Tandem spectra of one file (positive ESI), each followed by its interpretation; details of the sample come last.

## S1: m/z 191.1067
strong (>30%): 91.0542 [C7H7+] 93.0698 [C7H9+ (loss of C5H6O2)] 107.0855 [C8H11+ (loss of C4H4O2)] 131.0857 [C10H11+ (loss of C2H4O2)] 145.1010 [C11H13+ (loss of CH2O2)] 163.1115 [C11H15O+ (loss of CO)] 173.0958 [C12H13O+ (loss of H2O)] 191.1067 [precursor]
medium (5-30%): 55.0181 [C3H3O+] 67.0543 [C5H7+] 79.0540 [C6H7+] 81.0699 [C6H9+] 95.0491 [C6H7O+ (loss of C6H8O)] 105.0697 [C8H9+ (loss of C4H6O2)] 117.0697 [C9H9+ (loss of C3H6O2)] 119.0855 [C9H11+ (loss of C3H4O2)] 121.1010 [C9H13+ (loss of C3H2O2)] 129.0698 [C10H9+ (loss of C2H6O2)] 131.0485 [C9H7O+ (loss of C3H8O)] 135.1166 [C10H15+ (loss of C2O2)] 147.1165 [C11H15+ (loss of CO2)] 149.0961 [C10H13O+ (loss of C2H2O)]
Assignment: The ion is C12H15O2+. (p = 1.00). Elutes at 288 s.

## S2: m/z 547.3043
strong (>30%): 126.0219 [C2H8NO3S+] 197.1326 [C15H17+] 305.2259 476.2462 [C26H38NO5S+ (loss of H9NO3)] 494.2570 [C26H40NO6S+ (loss of 2 H2O + NH3)] 512.2669 [C26H42NO7S+ (loss of H2O + NH3)] 530.2764 [C26H44NO8S+ (loss of NH3)]
medium (5-30%): 81.0697 [C6H9+] 93.0697 [C7H9+] 95.0853 [C7H11+] 121.0653 [C8H9O+] 143.0860 [C11H11+] 145.1010 [C11H13+] 157.1007 [C12H13+] 159.1167 [C12H15+] 169.1013 [C13H13+] 171.1165 [C13H15+] 223.1483 225.1269 279.2119 323.2367 333.2213
Assignment: Ion C26H47N2O8S+, likely [M+NH4]+ of C26H43NO8S; structure open. Likely class: Steroids and steroid derivatives. (p = 0.97). Elutes at 289 s.
Possible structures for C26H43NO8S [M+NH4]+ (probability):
- CC(C=CC(=O)NCCS(=O)(=O)O)C1CCC2C3C(O)C(O)C4CC(O)CCC4(C)C3CC(O)C12C: 0.20
- CC(CC(O)C(=O)NCCS(=O)(=O)O)C1CCC2C3C(=O)CC4CC(O)CCC4(C)C3CC(O)C12C (in silico): 0.05
- other: 0.75

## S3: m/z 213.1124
strong (>30%): 55.0544 [C4H7+] 71.0491 [C4H7O+] 81.0698 [C6H9+] 83.0854 [C6H11+] 97.0647 [C6H9O+] 97.1011 [C7H13+] 125.0960 [C8H13O+ (loss of C3H4O3)] 195.1378
medium (5-30%): 55.0181 [C3H3O+] 67.0542 [C5H7+] 69.0698 [C5H9+] 79.0541 [C6H7+] 87.0439 [C4H7O2+] 91.0541 [C7H7+] 93.0698 [C7H9+] 95.0855 [C7H11+] 107.0854 [C8H11+] 109.1011 [C8H13+] 121.1010 [C9H13+ (loss of C2H4O4)] 131.0855 [C10H11+ (loss of CH6O4)] 149.0959 [C10H13O+ (loss of CH2O2 + H2O)] 213.1125 [precursor]
Assignment: The ion is C11H17O4+. (p = 1.00). Elutes at 286 s.

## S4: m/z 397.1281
strong (>30%): 107.0490 [C7H7O+] 257.0440 [C14H9O5+] 267.0652 [C16H11O4+] 285.0753 [C16H13O5+] 351.0860 [C20H15O6+ (loss of C2H6O)] 397.1272 [precursor]
medium (5-30%): 55.0180 [C3H3O+] 123.0440 [C7H7O2+] 125.0234 [C6H5O3+] 161.0594 [C10H9O2+] 187.0391 [C11H7O3+] 211.0753 [C14H11O2+] 213.0539 [C13H9O3+] 231.0653 [C13H11O4+] 239.0689 245.0439 [C13H9O5+] 272.1276 273.0748 [C15H13O5+] 303.0866 [C16H15O6+ (loss of C6H6O)] 361.1057 [C22H17O5+ (loss of 2 H2O)] 379.1167 [C22H19O6+ (loss of H2O)]
weak (<5%): 95.0486 [C6H7O+]
Assignment: Ion C22H21O7+, likely [M+H]+ of C22H20O7; structure open. (p = 0.94). Elutes at 286 s.

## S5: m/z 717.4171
strong (>30%): 70.0651 [C4H8N+] 72.0807 [C4H10N+] 86.0963 [C5H12N+] 120.0807 [C8H10N+] 185.1648 [C10H21N2O+] 229.1544 [C11H21N2O3+]
medium (5-30%): 132.1017 [C6H14NO2+] 213.1594 [C11H21N2O2+] 277.1180 [C14H17N2O4+] 360.2268 461.2755 489.2703 [C25H37N4O6+]
weak (<5%): 55.0543 84.0442 102.0549 [C4H8NO2+] 103.0540 181.0972 [C9H13N2O2+] 183.1494 209.0927 249.1220 340.1857 717.4173 [precursor]
Assignment: Ion C36H57N6O9+, likely [M+H]+ of C36H56N6O9; structure open. Likely class: Polypeptides. (p = 0.99). Elutes at 290 s.

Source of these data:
Organism: Mus musculus
MS platform: Q Exactive
Study design: Liver and fecal samples were collected from mice fed a low-protein diet or a balanced control diet across the lifespan. The study examines how protein undernutrition changes the fecal and liver metabolome.
Project: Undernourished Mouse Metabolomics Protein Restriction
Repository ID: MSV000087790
